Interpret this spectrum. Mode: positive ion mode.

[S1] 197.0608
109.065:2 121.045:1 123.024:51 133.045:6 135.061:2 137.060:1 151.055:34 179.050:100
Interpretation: Ion C10H10FO3+, likely [M+H]+ of C10H9FO3; structure open. Estimated probability 1.00.
Candidates for C10H9FO3 [M+H]+, with the chance of each: 0.32 4-Fluorobenzoylpropionic acid, O=C(O)CCC(=O)c1ccc(F)cc1 | 0.68 something else
Peak assignments: 123.024 C7H4FO+ (C3H6O2 lost) | 133.045 C9H6F+ (CH2O2 + H2O lost) | 151.055 C9H8FO+ (CH2O2 lost) | 179.050 C10H8FO2+ (H2O lost)
